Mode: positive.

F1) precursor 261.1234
{"ions": [[261.1233, 1000, "C14H17N2O3+ precursor"], [233.1284, 55, "C13H17N2O2+"], [154.0736, 200], [136.0756, 619, "C8H10NO+"], [113.0709, 126, "C5H9N2O+"], [107.0488, 771, "C7H7O+"], [91.0535, 80, "C7H7+"], [70.0643, 248, "C4H8N+"]]}
What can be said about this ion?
Tentative: cyclo(tyrosyl-prolyl) (C14H16N2O3, [M+H]+), O=C1C(Cc2ccc(O)cc2)N=C(O)C2CCCN12, or a close isomer. Retention 1.2 min.

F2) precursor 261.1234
{"ions": [[261.1241, 1000, "C14H17N2O3+ precursor"], [154.0739, 204], [136.0759, 554, "C8H10NO+"], [113.0709, 104, "C5H9N2O+"], [107.0491, 702, "C7H7O+"], [70.0647, 258, "C4H8N+"]]}
Best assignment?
[M+H]+ of C14H16N2O3. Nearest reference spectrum cyclo(tyrosyl-prolyl), O=C1C(Cc2ccc(O)cc2)N=C(O)C2CCCN12; the fit is partial, so an isomer is as likely. Retention 1.4 min.

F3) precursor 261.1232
{"ions": [[261.1234, 1000, "C14H17N2O3+ precursor"], [233.1284, 45, "C13H17N2O2+"], [154.0735, 151], [147.0438, 29, "C9H7O2+"], [136.0756, 477, "C8H10NO+ tyrosine immonium"], [113.0705, 79, "C5H9N2O+"], [107.0488, 468, "C7H7O+ hydroxybenzyl"], [70.0645, 171, "C4H8N+ pyrrolinium (proline/pyrrolidine immonium)"]]}
What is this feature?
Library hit: cyclo(tyrosyl-prolyl); C14H16N2O3; [M+H]+; O=C1C(Cc2ccc(O)cc2)N=C(O)C2CCCN12. Retention 1.4 min.

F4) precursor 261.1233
{"ions": [[261.1240, 1000, "C14H17N2O3+ precursor"], [233.1298, 44, "C13H17N2O2+"], [154.0738, 186], [136.0758, 528, "C8H10NO+"], [113.0710, 98, "C5H9N2O+"], [107.0489, 618, "C7H7O+"], [91.0537, 74, "C7H7+"], [70.0644, 196, "C4H8N+"]]}
What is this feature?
[M+H]+ of C14H16N2O3. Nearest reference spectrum cyclo(tyrosyl-prolyl), O=C1C(Cc2ccc(O)cc2)N=C(O)C2CCCN12; the fit is partial, so an isomer is as likely. Retention 1.2 min.

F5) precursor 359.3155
{"ions": [[341.3062, 1000, "C21H41O3+"], [267.2692, 803, "C18H35O+"], [249.2590, 105, "C18H33+"], [137.1329, 94, "C10H17+"], [123.1174, 144, "C9H15+"], [111.1172, 96, "C8H15+"], [109.1013, 201, "C8H13+"], [97.1009, 158, "C7H13+"], [95.0855, 367, "C7H11+"], [81.0696, 155, "C6H9+"], [71.0849, 128, "C5H11+"]]}
Best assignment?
Level 3: C21H42O4 | [M+H]+ | MG 18:0 or isomer. (monoacylglycerol). Retention 16.3 min.

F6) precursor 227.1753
{"ions": [[227.1755, 1000, "C12H23N2O2+ precursor"], [154.1593, 205, "C10H20N+"], [98.0971, 48, "C6H12N+"], [86.0960, 699, "C5H12N+"]]}
Identity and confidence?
C12H23N2O2+; most likely C12H22N2O2 as [M+H]+. No structure assigned. Class: Carboxylic acids and derivatives. Retention 5.8 min.
Chance of each structure for C12H22N2O2 [M+H]+: Cyclo(L-leucyl-leucyl), CC(C)CC1NC(=O)C(CC(C)C)NC1=O, p=0.39; Cyclo-(Leu-Ile), CCC(C)C1N=C(O)C(CC(C)C)N=C1O, p=0.06; something else, p=0.55

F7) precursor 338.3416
{"ions": [[338.3416, 1000, "C22H44NO+ precursor"], [321.3153, 214, "C22H41O+"], [303.3055, 91, "C22H39+"], [240.2328, 24, "C15H30NO+"], [226.2166, 23, "C14H28NO+"], [212.2012, 17, "C13H26NO+"], [198.1854, 20, "C12H24NO+"], [184.1700, 25, "C11H22NO+"], [170.1534, 25, "C10H20NO+"], [156.1383, 26, "C9H18NO+"], [149.1324, 41, "C11H17+"], [139.1112, 20, "C9H15O+"], [135.1168, 59, "C10H15+"], [125.0961, 37, "C8H13O+"], [114.0910, 66, "C6H12NO+"], [111.1162, 54, "C8H15+"], [109.1011, 62, "C8H13+"], [100.0753, 77, "C5H10NO+"], [97.1008, 141, "C7H13+"], [95.0852, 94, "C7H11+"], [85.1007, 39, "C6H13+"], [83.0850, 168, "C6H11+"], [81.0690, 67, "C6H9+"], [69.0693, 68, "C5H9+"]]}
Identity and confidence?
Tentative: FA 22:1 amide (C22H43NO, [M+H]+). Retention 17.8 min.

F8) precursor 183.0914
{"ions": [[183.0919, 1000, "C12H11N2+ precursor"], [168.0684, 52], [156.0808, 9, "C11H10N+"], [142.0654, 54, "C10H8N+"], [115.0542, 224, "C9H7+"]]}
Which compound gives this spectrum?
Harman, Cc1nccc2c1[nH]c1ccccc12; C12H10N2, [M+H]+. No standard was run. Class: Harmala alkaloids. Retention 4.3 min.
Chance of each structure for C12H10N2 [M+H]+: Harman, Cc1nccc2c1[nH]c1ccccc12, p=0.92; something else, p=0.08

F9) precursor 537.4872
{"ions": [[269.2467, 1000, "C17H33O2+"], [251.2360, 918, "C17H31O+"], [233.2259, 267, "C17H29+"], [199.1696, 47, "C12H23O2+"], [185.1524, 66, "C11H21O2+"], [167.1429, 78, "C11H19O+"], [153.1262, 75, "C10H17O+"], [149.1319, 126, "C11H17+"], [139.1119, 106, "C9H15O+"], [135.1162, 167, "C10H15+"], [125.0955, 59, "C8H13O+"], [121.1005, 119, "C9H13+"], [111.1154, 60, "C8H15+"], [109.1006, 79, "C8H13+"], [97.1007, 162, "C7H13+"], [95.0846, 124, "C7H11+"], [83.0848, 116, "C6H11+"]]}
Identity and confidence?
Ion formula C34H65O4+; adduct and structure open. Class: Fatty Acyls. Retention 15.6 min.

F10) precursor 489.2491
{"ions": [[246.1310, 143], [245.1280, 1000, "C14H17N2O2+"], [120.0802, 141, "C8H10N+"], [70.0642, 82, "C4H8N+"]]}
Identity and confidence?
Ion formula C28H33N4O4+; adduct and structure open. Class: Carboxylic acids and derivatives. Retention 4.6 min.

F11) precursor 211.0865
{"ions": [[211.0862, 1000, "C13H11N2O+ precursor"], [193.0757, 503, "C13H9N2+"], [169.0756, 625, "C11H9N2+"], [167.0602, 119, "C11H7N2+"], [140.0497, 27, "C10H6N+"], [115.0540, 32, "C9H7+"], [70.0649, 27]]}
What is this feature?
1-acetyl beta carboline, CC(=O)c1nccc2c1[nH]c1ccccc12; C13H10N2O, [M+H]+. No standard was run. Retention 7.6 min.
Chance of each structure for C13H10N2O [M+H]+: 1-acetyl beta carboline, CC(=O)c1nccc2c1[nH]c1ccccc12, p=0.92; something else, p=0.08

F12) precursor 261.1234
{"ions": [[261.1233, 1000, "C14H17N2O3+ precursor"], [233.1280, 51, "C13H17N2O2+"], [154.0735, 176], [136.0753, 497, "C8H10NO+ tyrosine immonium"], [119.0488, 76, "C8H7O+"], [113.0706, 90, "C5H9N2O+"], [107.0487, 618, "C7H7O+ hydroxybenzyl"], [98.0594, 146, "C5H8NO+"], [91.0538, 74, "C7H7+ benzyl/tropylium"], [70.0642, 211, "C4H8N+ pyrrolinium (proline/pyrrolidine immonium)"]]}
Which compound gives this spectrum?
[M+H]+ of cyclo(tyrosyl-prolyl) (C14H16N2O3); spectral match. C1(Cc2ccc(O)cc2)N=C(O)C2CCCN2C1=O. (Carboxylic acids and derivatives). Retention 1.9 min.

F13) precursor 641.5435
{"ions": [[641.5446, 725, "C37H73N2O6+ precursor"], [352.2847, 133, "C21H38NO3+"], [115.0864, 1000, "C5H11N2O+"]]}
Identity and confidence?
Ion formula C37H73N2O6+; adduct and structure open. This ion alone may not settle the call. Retention 20.8 min.

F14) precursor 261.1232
{"ions": [[261.1236, 1000, "C14H17N2O3+ precursor"], [233.1286, 45, "C13H17N2O2+"], [154.0738, 198], [136.0755, 530, "C8H10NO+ tyrosine immonium"], [119.0489, 70, "C8H7O+"], [113.0708, 91, "C5H9N2O+"], [107.0489, 620, "C7H7O+ hydroxybenzyl"], [98.0598, 144, "C5H8NO+"], [91.0537, 73, "C7H7+ benzyl/tropylium"], [70.0643, 212, "C4H8N+ pyrrolinium (proline/pyrrolidine immonium)"]]}
What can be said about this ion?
Level 2: cyclo(tyrosyl-prolyl) | C14H16N2O3 | [M+H]+ | O=C1C(Cc2ccc(O)cc2)N=C(O)C2CCCN12. Retention 1.9 min.

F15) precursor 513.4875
{"ions": [[257.2479, 726, "C16H33O2+"], [239.2373, 1000, "C16H31O+"], [137.1323, 45, "C10H17+"], [123.1164, 62, "C9H15+"], [109.1014, 83, "C8H13+"], [95.0853, 161, "C7H11+"], [85.1006, 94, "C6H13+"], [81.0697, 75, "C6H9+"]]}
What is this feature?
Ion formula C32H65O4+; adduct and structure open. Class: Fatty Acyls. Retention 15.9 min.

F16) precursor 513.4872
{"ions": [[257.2471, 891, "C16H33O2+"], [239.2370, 1000, "C16H31O+"], [123.1162, 50, "C9H15+"], [109.1012, 122, "C8H13+"], [95.0849, 163, "C7H11+"], [85.1007, 89, "C6H13+"]]}
Identity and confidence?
Ion formula C32H65O4+; adduct and structure open. Retention 15.9 min.

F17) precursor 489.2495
{"ions": [[246.1318, 148], [245.1284, 1000, "C14H17N2O2+"], [217.1336, 41, "C13H17N2O+"], [120.0805, 141, "C8H10N+"], [70.0643, 80, "C4H8N+"]]}
Identity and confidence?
Ion formula C28H33N4O4+; adduct and structure open. Class: Carboxylic acids and derivatives. Retention 4.6 min.

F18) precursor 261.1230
{"ions": [[261.1234, 1000, "C14H17N2O3+ precursor"], [154.0739, 197], [136.0757, 595, "C8H10NO+"], [119.0492, 96, "C8H7O+"], [107.0488, 738, "C7H7O+"], [91.0538, 74, "C7H7+"], [70.0642, 221, "C4H8N+"]]}
Best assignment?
Level 3: C14H16N2O3 | [M+H]+ | cyclo(tyrosyl-prolyl) or isomer | O=C1C(Cc2ccc(O)cc2)N=C(O)C2CCCN12. Retention 1.7 min.

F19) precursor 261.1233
{"ions": [[261.1234, 1000, "C14H17N2O3+ precursor"], [233.1291, 42, "C13H17N2O2+"], [154.0735, 184], [136.0755, 466, "C8H10NO+"], [113.0710, 100, "C5H9N2O+"], [107.0488, 539, "C7H7O+"], [91.0535, 58, "C7H7+"], [70.0644, 206, "C4H8N+"]]}
What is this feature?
C14H16N2O3, [M+H]+: cyclo(tyrosyl-prolyl) or an isomer (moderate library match). O=C1C(Cc2ccc(O)cc2)N=C(O)C2CCCN12. Class: Organic acids and derivatives / Carboxylic acids and derivatives. Retention 1.1 min.

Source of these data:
Species: Burkholderia dolosa
MS platform: impact II
Strain: AU0158
Extract: ethyl acetate
Medium: LB
Treatment: untreated control
Time: 24 h
Study: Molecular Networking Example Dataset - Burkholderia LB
Tags: Burkholderia, ornibactin
